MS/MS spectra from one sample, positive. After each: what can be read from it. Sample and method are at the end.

dict(spectrum="F1", precMz=371.2565, charge="1+", peak_mz=[95.0856, 101.0597, 107.0855, 111.0440, 129.0544, 145.1013, 147.0650, 147.1172, 157.1013, 159.1173, 197.1321, 225.1640, 245.1537, 259.1690, 329.1831, 335.2359, 353.2469, 371.2580], int=[875, 2644, 1586, 1019, 1619, 1696, 955, 1086, 1014, 1469, 1113, 852, 1537, 1373, 1242, 1217, 7798, 10000], label=["C7H11+", "C5H9O2+", "C8H11+", "", "", "C11H13+", "", "C11H15+", "C12H13+", "C12H15+", "C15H17+", "C17H21+", "C16H21O2+", "C17H23O2+", "", "C24H31O+ loss of 2 H2O", "C24H33O2+ loss of H2O", "precursor"])
-> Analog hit: cholic acid | CC(CCC(=O)O)C1CCC2C3C(O)CC4CC(O)CCC4(C)C3CC(O)C12C | [M+H-2H2O]+ | delta -2.0157 | -H2. That gives C24H35O3+. The scaffold is a hypothesis. Retention time: 281 s.

dict(spectrum="F2", precMz=229.1426, charge="1+", peak_mz=[81.0698, 91.0543, 105.0698, 113.9636, 115.0867, 119.0853, 121.1012, 123.1168, 147.1168, 157.1012, 164.9844, 165.1274, 175.1118, 188.0006, 193.1223, 199.0079, 209.0599, 229.1432], int=[1466, 699, 1131, 969, 626, 911, 1054, 1851, 10000, 1240, 2734, 5156, 2168, 1385, 1051, 474, 2361, 7251], label=["C6H9+", "C7H7+", "C8H9+", "", "", "C9H11+", "C9H13+", "C9H15+", "C11H15+ loss of CH6O4", "C12H13+ loss of H8O4", "", "C11H17O+ loss of CH2O2 + H2O", "C12H15O+ loss of 3 H2O", "", "C12H17O2+ loss of 2 H2O", "", "", "precursor"])
-> Level 3: C12H20O4 | [M+H]+ | FA 12:2;O2 or isomer. Class: fatty acid. Retention time: 285 s.

dict(spectrum="F3", precMz=415.1709, charge="1+", peak_mz=[193.1199, 244.0340, 245.0419, 415.1722], int=[1359, 10000, 1537, 2018], label=["C10H18NaO2+", "C11H9NaO5+•", "C11H10NaO5+", "precursor"])
-> Ion C21H28NaO7+, likely [M+Na]+ of C21H28O7; structure open. Likely class: Coumarins and derivatives. Retention time: 285 s.
Candidates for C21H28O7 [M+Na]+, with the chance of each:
CC(=CCOc1c(CCC(=O)O)c(O)cc2occc12)CCC(O)C(C)(C)O 0.14
COc1cc2ccc(=O)oc2c(OC)c1OCC=C(C)CCC(O)C(C)(C)O (in silico) 0.12
Altissimacoumarin C, COc1cc2ccc(=O)oc2c(OC)c1OCC(O)C(C)(O)CCC=C(C)C 0.05
other 0.69

dict(spectrum="F4", precMz=223.0593, charge="1+", peak_mz=[55.0182, 149.0596, 151.0391, 163.0389, 177.0546, 205.0494], int=[2839, 354, 286, 5806, 2478, 10000], label=["C3H3O+", "", "", "C9H7O3+ loss of C2H4O2", "C10H9O3+ loss of CH2O2", "C11H9O4+ loss of H2O"])
-> Ion C11H11O5+, likely [M+H]+ of C11H10O5; structure open. Retention time: 285 s.

dict(spectrum="F5", precMz=205.0488, charge="1+", peak_mz=[55.0182, 121.9579, 145.0076, 149.0597, 151.0389, 163.0389, 177.0546, 181.0283, 205.0494], int=[4756, 352, 254, 1420, 539, 10000, 3420, 285, 5156], label=["C3H3O+", "", "", "C9H9O2+ loss of C2O2", "C8H7O3+ loss of C3H2O", "C9H7O3+ loss of C2H2O", "C10H9O3+ loss of CO", "", "precursor"])
-> Composition C11H9O4+; not identified further. Retention time: 285 s.

dict(spectrum="F6", precMz=246.2418, charge="1+", peak_mz=[55.0182, 74.0601, 163.0390, 177.0542, 184.2060, 205.0494, 228.2323, 246.2427], int=[600, 1033, 999, 237, 8672, 2111, 671, 10000], label=["C3H3O+", "C3H8NO+", "", "", "C12H26N+ loss of C2H6O2", "", "C14H30NO+ loss of H2O", "precursor"])
-> Ion C14H32NO2+, likely [M+H]+ of C14H31NO2; structure open. Retention time: 286 s.

dict(spectrum="F7", precMz=216.1951, charge="1+", peak_mz=[57.0702, 71.0856, 76.0393, 85.1011, 133.9276, 133.9564, 134.9540, 151.9387, 151.9677, 152.0708, 152.9642, 161.0757, 170.1903, 174.9552, 175.0394, 175.0650, 193.0765, 216.1959], int=[1936, 734, 2529, 1003, 1689, 134, 501, 3416, 374, 1041, 621, 131, 6372, 523, 725, 690, 1857, 10000], label=["C4H9+", "C5H11+", "C2H6NO2+", "C6H13+", "", "", "", "", "", "", "", "", "C11H24N+ loss of CH2O2", "", "", "", "", "precursor"])
-> Ion C12H26NO2+, likely [M+H]+ of C12H25NO2; structure open. Likely class: Carboxylic acids and derivatives. Retention time: 287 s.
Candidates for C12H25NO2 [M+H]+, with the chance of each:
2-(decylamino)acetic acid, CCCCCCCCCCNCC(=O)O 0.30
other 0.70

dict(spectrum="F8", precMz=260.2211, charge="1+", peak_mz=[57.0702, 71.0855, 73.0284, 85.1012, 86.0601, 102.0549, 103.0628, 116.0706, 120.0652, 149.0120, 172.9530, 177.0071, 242.2114, 260.2217], int=[207, 110, 167, 146, 114, 2183, 203, 5278, 159, 123, 106, 106, 374, 10000], label=["", "", "", "", "", "C4H8NO2+", "", "C5H10NO2+", "", "", "", "", "C14H28NO2+ loss of H2O", "precursor"])
-> Ion C14H30NO3+, likely [M+H]+ of C14H29NO3; structure open. Retention time: 287 s.

dict(spectrum="F9", precMz=244.1898, charge="1+", peak_mz=[56.0498, 74.0600, 81.0699, 83.0856, 95.0855, 97.1012, 107.0856, 121.1012, 129.0544, 163.1481, 173.1325, 180.1746, 181.1586, 198.1851, 208.1693, 226.1800, 226.2164, 227.1634], int=[330, 5098, 966, 655, 594, 497, 563, 495, 311, 2113, 720, 3882, 998, 870, 677, 10000, 767, 292], label=["", "C3H8NO+", "C6H9+", "C6H11+", "C7H11+", "C7H13+", "C8H11+", "C9H13+", "", "C12H19+ loss of CH7NO3", "C13H17+ loss of H9NO3", "C12H22N+ loss of CH2O2 + H2O", "C12H21O+ loss of CH5NO2", "C12H24NO+ loss of CH2O2", "C13H22NO+ loss of 2 H2O", "C13H24NO2+ loss of H2O", "", ""])
-> Ion C13H26NO3+, likely [M+H]+ of C13H25NO3; structure open. Likely class: Fatty Acyls. Retention time: 290 s.
Candidates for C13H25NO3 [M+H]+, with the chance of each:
13-amino-13-oxotridecanoic acid, NC(=O)CCCCCCCCCCCC(=O)O (in silico) 0.21
other 0.79

dict(spectrum="F10", precMz=299.1266, charge="1+", peak_mz=[107.0491, 121.0649, 133.0648, 145.0647, 149.0598, 159.0804, 235.1118, 245.0959, 248.0827, 263.1064, 281.1175], int=[6963, 346, 10000, 875, 707, 460, 646, 1149, 223, 1927, 483], label=["C7H7O+ (*Cc1cccc(O)c1)", "C8H9O+", "C9H9O+", "C10H9O+", "C9H9O2+", "C11H11O+", "C17H15O+ loss of CH2O2 + H2O", "C18H13O+ loss of 3 H2O", "", "C18H15O2+ loss of 2 H2O", "C18H17O3+ loss of H2O"])
-> [M+H]+ of Enterolactone (C18H18O4); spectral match. O=C1OCC(Cc2cccc(O)c2)C1Cc1cccc(O)c1. Belongs to Furanoid lignans. Retention time: 293 s.

dict(spectrum="F11", precMz=379.2939, charge="1+", peak_mz=[67.0542, 72.0808, 81.0698, 109.1014, 123.1169, 147.0806, 151.0753, 163.0753, 175.0755, 203.1068, 227.1787, 245.1898, 255.1746, 273.1845, 290.2115, 344.2580, 361.2348, 361.2845], int=[870, 7568, 1288, 1118, 767, 1484, 1212, 966, 1799, 909, 988, 2367, 1794, 3042, 1770, 10000, 2607, 8628], label=["C5H7+", "C4H10N+", "C6H9+", "C8H13+", "C9H15+", "C10H11O+", "C9H11O2+", "C10H11O2+", "C11H11O2+", "C13H15O2+", "", "C17H25O+", "", "", "C18H28NO2+ loss of C4H11NO", "C22H34NO2+ loss of H2O + NH3", "", "C22H37N2O2+ loss of H2O"])
-> Ion C22H39N2O3+, likely [M+H]+ of C22H38N2O3; structure open. Retention time: 294 s.

dict(spectrum="F12", precMz=249.1840, charge="1+", peak_mz=[67.0543, 79.0542, 81.0699, 83.0856, 91.0541, 93.0698, 95.0855, 107.0855, 119.0853, 121.1011, 133.1011, 135.1167, 137.0960, 149.0960, 151.1116, 213.1634, 231.1738, 249.1846], int=[1824, 2111, 2164, 1044, 1085, 5103, 2354, 4602, 1013, 10000, 1917, 3977, 1786, 1428, 1058, 1296, 1544, 9585], label=["C5H7+", "C6H7+", "C6H9+", "C6H11+", "C7H7+", "C7H9+", "C7H11+", "C8H11+", "C9H11+", "C9H13+", "C10H13+", "C10H15+", "C9H13O+", "C10H13O+", "C10H15O+ loss of C6H10O", "C16H21+ loss of 2 H2O", "C16H23O+ loss of H2O", "precursor"])
-> Composition C16H25O2+; not identified further. Retention time: 298 s.

dict(spectrum="F13", precMz=267.1944, charge="1+", peak_mz=[81.0698, 83.0856, 93.0697, 95.0853, 107.0855, 119.0856, 121.1012, 123.0806, 133.1013, 135.1166, 137.0961, 147.1167, 149.0962, 151.1118, 203.1793, 213.1635, 231.1744, 249.1847], int=[2468, 2362, 2074, 1794, 3088, 2467, 8042, 1791, 5757, 3472, 7441, 3059, 2471, 5801, 2012, 3701, 4138, 10000], label=["C6H9+", "C6H11+", "C7H9+", "C7H11+", "C8H11+", "C9H11+", "C9H13+", "C8H11O+", "C10H13+", "C10H15+", "C9H13O+", "C11H15+", "C10H13O+", "C10H15O+", "C15H23+ loss of CH2O2 + H2O", "C16H21+ loss of 3 H2O", "C16H23O+ loss of 2 H2O", "C16H25O2+ loss of H2O"])
-> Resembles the [M+H-2H2O]+ spectrum of FA 18:2;O3 (m/z 293.2111); the precursor differs by -C2H2. Ion formula C16H27O3+. The formula is firmer than the structure. Retention time: 298 s.

dict(spectrum="F14", precMz=167.1425, charge="1+", peak_mz=[55.0545, 57.0337, 67.0543, 69.0699, 71.0491, 81.0698, 83.0854, 93.0698, 95.0854, 97.0647, 97.1011, 107.0854, 109.1010, 111.0803, 121.1010, 123.1166, 149.1323, 167.1428], int=[948, 777, 729, 3020, 756, 1669, 3220, 2322, 1815, 1038, 570, 2322, 1689, 1543, 1910, 854, 9355, 10000], label=["C4H7+", "C3H5O+", "C5H7+", "C5H9+ loss of C6H10O", "C4H7O+ loss of C7H12", "C6H9+ loss of C5H10O", "C6H11+ loss of C5H8O", "C7H9+ loss of C4H10O", "C7H11+ loss of C4H8O", "C6H9O+ loss of C5H10", "C7H13+ loss of C4H6O", "C8H11+ loss of C3H8O", "C8H13+ loss of C3H6O", "C7H11O+ loss of C4H8", "C9H13+ loss of C2H6O", "C9H15+ loss of C2H4O", "C11H17+ loss of H2O", "precursor"])
-> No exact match. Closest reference: 12-Hydroxy lauric acid, O=C(O)CCCCCCCCCCCO ([M+H-2H2O]+ 181.1587), shifted by -14.0157 (-CH2). Ion formula C11H19O+. Retention time: 302 s.

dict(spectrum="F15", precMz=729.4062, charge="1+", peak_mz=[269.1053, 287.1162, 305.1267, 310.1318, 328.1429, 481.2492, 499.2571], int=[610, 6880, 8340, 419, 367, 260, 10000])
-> No confident match or formula. Retention time: 302 s.

dict(spectrum="F16", precMz=149.1320, charge="1+", peak_mz=[55.0545, 57.0338, 67.0544, 69.0700, 79.0542, 81.0698, 83.0855, 84.0149, 91.0543, 93.0204, 93.0698, 95.0853, 105.0696, 107.0855, 121.1011, 149.1324], int=[261, 121, 367, 640, 717, 1631, 110, 169, 164, 189, 4370, 241, 104, 3857, 2487, 10000], label=["C4H7+ loss of C7H10", "", "C5H7+ loss of C6H10", "C5H9+ loss of C6H8", "C6H7+ loss of C5H10", "C6H9+ loss of C5H8", "", "", "", "", "C7H9+ loss of C4H8", "C7H11+ loss of C4H6", "", "C8H11+ loss of C3H6", "C9H13+ loss of C2H4", "precursor"])
-> Composition C11H17+; not identified further. May be an in-source fragment. Retention time: 303 s.

dict(spectrum="F17", precMz=347.1630, charge="1+", peak_mz=[213.0696, 272.1419, 273.1250, 290.1512, 291.1379, 293.1324, 299.1434, 311.1431, 317.1534, 329.1534], int=[240, 568, 1021, 718, 10000, 1851, 2103, 6929, 273, 9272], label=["", "", "", "", "C20H19O2+ loss of C3H4O", "C23H17+ loss of 3 H2O", "C22H19O+ loss of CH4O2", "C23H19O+ loss of 2 H2O", "", "C23H21O2+ loss of H2O"])
-> Precursor ion composition C23H23O3+; no structure assigned. Retention time: 304 s.

dict(spectrum="F18", precMz=457.3293, charge="1+", peak_mz=[95.0854, 109.1012, 119.0856, 121.1014, 133.1015, 147.1170, 149.1328, 163.1479, 173.1324, 175.1479, 177.1634, 187.1481, 189.1640, 191.1431, 201.1637, 203.1792, 393.3157, 411.3267], int=[3076, 2734, 2854, 2100, 2250, 2319, 2156, 3757, 2449, 4468, 1843, 6895, 4651, 6616, 10000, 3215, 2856, 2131], label=["C7H11+", "C8H13+", "C9H11+", "C9H13+", "C10H13+", "C11H15+", "C11H17+", "C12H19+", "C13H17+", "C13H19+", "C13H21+", "C14H19+", "C14H21+", "C13H19O+", "C15H21+", "C15H23+", "C28H41O+ loss of CH2O2 + H2O", "C28H43O2+ loss of CH2O2"])
-> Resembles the [M+H-H2O]+ spectrum of arjunic acid (CC1(C)CCC2(C(=O)O)CCC3(C)C(=CCC4C5(C)CC(O)C(O)C(C)(C)C5CCC43C)C2C1O, m/z 471.3469); the precursor differs by -CH2. That gives C29H45O4+. The link is tentative. Retention time: 306 s.

dict(spectrum="F19", precMz=265.1787, charge="1+", peak_mz=[67.0544, 81.0699, 86.0964, 93.0697, 95.0856, 107.0858, 109.1012, 119.0855, 121.1014, 139.0754, 153.0910, 157.0862, 179.0159, 181.0122, 201.0720, 201.1641, 204.1102, 265.1788], int=[1869, 2200, 870, 1130, 3633, 1238, 2585, 1108, 750, 10000, 5537, 791, 1119, 1310, 4297, 982, 1500, 1692], label=["C5H7+", "C6H9+", "", "C7H9+", "C7H11+", "C8H11+", "C8H13+", "C9H11+", "C9H13+", "C8H11O2+", "C9H13O2+", "C8H13O3+", "", "", "", "C15H21+ loss of CH2O2 + H2O", "", "precursor"])
-> Composition C16H25O3+; not identified further. May be an in-source fragment. Retention time: 309 s.

dict(spectrum="F20", precMz=301.1996, charge="1+", peak_mz=[67.0545, 81.0699, 83.0857, 95.0856, 107.0491, 109.1012, 113.0706, 121.1013, 123.1169, 133.0646, 135.1168, 137.0960, 139.0755, 201.1636, 219.1742, 237.1845, 240.2314, 265.1800], int=[2029, 6387, 2054, 7554, 1788, 6006, 2246, 3120, 2164, 1919, 3259, 2964, 2003, 10000, 6348, 5347, 1997, 2085], label=["C5H7+", "C6H9+", "C6H11+", "C7H11+", "C7H7O+", "C8H13+", "", "C9H13+", "C9H15+", "C9H9O+", "C10H15+", "C9H13O+", "C8H11O2+", "C15H21+", "C15H23O+ loss of CH6O4", "C15H25O2+ loss of CH2O2 + H2O", "", "C16H25O3+ loss of 2 H2O"])
-> Ion C16H29O5+, likely [M+H]+ of C16H28O5; structure open. Retention time: 310 s.
Candidates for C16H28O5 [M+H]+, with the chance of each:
O=C(O)CCCCCCCC(=O)CCCCCCC(=O)O (in silico) 0.11
other 0.89

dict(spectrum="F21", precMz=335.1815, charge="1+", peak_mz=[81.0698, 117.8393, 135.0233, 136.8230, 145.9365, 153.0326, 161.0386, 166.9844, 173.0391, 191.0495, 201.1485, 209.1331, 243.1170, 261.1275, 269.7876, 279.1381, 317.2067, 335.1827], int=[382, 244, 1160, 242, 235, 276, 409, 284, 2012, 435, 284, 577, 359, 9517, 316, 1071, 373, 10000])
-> Unassigned. Retention time: 313 s.

dict(spectrum="F22", precMz=389.2672, charge="1+", peak_mz=[145.1014, 159.1172, 199.1476, 209.1326, 225.1638, 227.1440, 235.1483, 243.1378, 243.1741, 245.1537, 253.1577, 271.1693, 297.1848, 307.2425, 317.2265, 335.2366, 353.2470, 371.2580], int=[711, 518, 1333, 1224, 1177, 2651, 1664, 1091, 585, 2505, 1746, 1561, 757, 695, 3733, 9131, 10000, 3765], label=["C11H13+", "C12H15+", "C15H19+", "C16H17+", "C17H21+", "", "", "C16H19O2+", "C17H23O+", "C16H21O2+", "", "C18H23O2+", "", "C23H31+ loss of CH6O4", "C24H29+ loss of H8O4", "C24H31O+ loss of 3 H2O", "C24H33O2+ loss of 2 H2O", "C24H35O3+ loss of H2O"])
-> Composition C24H37O4+; not identified further. Likely class: Steroids and steroid derivatives. Retention time: 314 s.

dict(spectrum="F23", precMz=471.3087, charge="1+", peak_mz=[95.0854, 119.0853, 145.1013, 159.1170, 161.0958, 161.1321, 163.1485, 173.1326, 175.1480, 187.1486, 189.1278, 191.1432, 201.1272, 201.1634, 203.1432, 215.1430, 261.1481, 435.2914], int=[2957, 3184, 3101, 2915, 4060, 3186, 3938, 5464, 4546, 5391, 5156, 6016, 5068, 3228, 5664, 10000, 3403, 2905], label=["C7H11+", "C9H11+", "C11H13+", "C12H15+", "C11H13O+", "C12H17+", "C12H19+", "C13H17+", "C13H19+", "C14H19+", "C13H17O+", "C13H19O+", "C14H17O+", "C15H21+", "C14H19O+", "C15H19O+", "C16H21O3+", ""])
-> Ion formula probably C29H43O5+. Retention time: 320 s.

dict(spectrum="F24", precMz=395.2409, charge="1+", peak_mz=[57.0702, 71.0491, 83.0491, 101.0596, 119.0858, 133.1012, 147.0652, 163.0600, 175.1117, 177.1275, 221.1174, 231.1745, 233.1897, 241.1589, 249.1851, 277.1800, 377.2327, 395.2401], int=[1426, 3481, 10000, 2209, 1873, 5693, 1495, 2537, 1674, 2810, 2500, 3523, 3992, 697, 3645, 2281, 6792, 2827], label=["C4H9+", "C4H7O+", "C5H7O+", "C5H9O2+", "C9H11+", "C10H13+", "C6H11O4+", "C6H11O5+", "C12H15O+", "C12H17O+", "C13H17O3+", "C16H23O+", "C16H25O+", "", "C16H25O2+", "C17H25O3+", "C22H33O5+ loss of H2O", "precursor"])
-> Composition C22H35O6+; not identified further. Retention time: 321 s.

dict(spectrum="F25", precMz=267.1579, charge="1+", peak_mz=[57.0704, 119.0860, 133.1012, 147.1168, 175.1121, 181.0124, 182.0138, 183.0119, 184.9507, 193.1230, 202.0742, 203.0682, 203.1430, 207.1380, 221.1535, 231.1379, 249.1486, 267.1577], int=[1195, 667, 1127, 2150, 3464, 3040, 1226, 1963, 2932, 2330, 1159, 2079, 10000, 1890, 3167, 4927, 6484, 1288], label=["C4H9+", "C9H11+", "C10H13+", "C11H15+", "C12H15O+ loss of C3H8O3", "", "", "", "", "C12H17O2+ loss of C3H6O2", "", "", "C14H19O+ loss of CH2O2 + H2O", "C13H19O2+ loss of C2H4O2", "C14H21O2+ loss of CH2O2", "C15H19O2+ loss of 2 H2O", "C15H21O3+ loss of H2O", "precursor"])
-> Composition C15H23O4+; not identified further. Retention time: 321 s.

dict(spectrum="F26", precMz=186.2210, charge="1+", peak_mz=[57.0702, 71.0856, 85.1012, 88.0217, 121.9662, 145.0077, 163.0179, 186.2216], int=[6567, 4634, 2378, 236, 275, 255, 709, 10000], label=["C4H9+", "C5H11+", "C6H13+", "", "", "", "", "precursor"])
-> Composition C12H28N+; not identified further. Likely class: Organonitrogen compounds. Retention time: 322 s.

dict(spectrum="F27", precMz=205.1580, charge="1+", peak_mz=[71.0491, 87.0438, 95.0856, 105.0698, 113.0960, 113.9636, 121.9576, 123.9547, 131.9741, 145.0074, 145.1012, 147.1167, 161.1322, 163.0176, 164.0214, 181.0288, 187.1481, 205.1585], int=[613, 678, 942, 1036, 1205, 2299, 693, 2289, 621, 557, 1124, 2155, 620, 1975, 588, 955, 2961, 10000], label=["C4H7O+", "", "C7H11+", "C8H9+", "C7H13O+ loss of C7H8", "", "", "", "", "", "C11H13+ loss of C3H8O", "C11H15+ loss of C3H6O", "C12H17+ loss of C2H4O", "", "", "", "C14H19+ loss of H2O", "precursor"])
-> Composition C14H21O+; not identified further. Retention time: 325 s.

dict(spectrum="F28", precMz=199.1322, charge="1+", peak_mz=[74.0964, 95.0855, 106.9919, 107.0855, 111.0440, 115.9640, 117.9595, 125.0025, 125.0597, 128.9507, 135.0805, 135.1168, 145.1011, 146.9613, 158.0029, 163.1116, 176.0132, 181.1222], int=[1010, 1248, 2434, 1420, 10000, 1650, 1340, 4294, 2148, 2749, 1135, 2991, 2118, 1309, 4219, 3157, 1295, 5137], label=["", "C7H11+", "", "C8H11+ loss of C3H8O3", "C6H7O2+ loss of C5H12O", "", "", "", "C7H9O2+ loss of C4H10O", "", "C9H11O+ loss of C2H8O2", "C10H15+ loss of CH2O2 + H2O", "C11H13+ loss of 3 H2O", "", "", "C11H15O+ loss of 2 H2O", "", "C11H17O2+ loss of H2O"])
-> Ion C11H19O3+, likely [M+H]+ of C11H18O3; structure open. Retention time: 327 s.

dict(spectrum="F29", precMz=244.2262, charge="1+", peak_mz=[57.0702, 71.0855, 76.0393, 85.1011, 198.2214, 244.2269], int=[2032, 1503, 3052, 659, 5674, 10000], label=["C4H9+", "C5H11+", "C2H6NO2+", "C6H13+", "C13H28N+ loss of CH2O2", "precursor"])
-> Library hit: OC(=O)CNCCCCCCCCCCCC; C14H29NO2; [M+H]+. Chain, branch and double-bond positions are not determined. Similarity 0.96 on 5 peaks. Retention time: 327 s.

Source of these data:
Sample origin: Gorilla gorilla
Instrument: Q Exactive
Study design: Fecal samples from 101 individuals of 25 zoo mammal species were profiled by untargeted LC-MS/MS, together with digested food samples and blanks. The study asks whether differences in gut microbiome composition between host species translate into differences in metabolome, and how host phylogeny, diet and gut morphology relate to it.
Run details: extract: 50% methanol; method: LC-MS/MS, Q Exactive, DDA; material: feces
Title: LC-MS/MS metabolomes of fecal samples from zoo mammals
Keywords: Feces
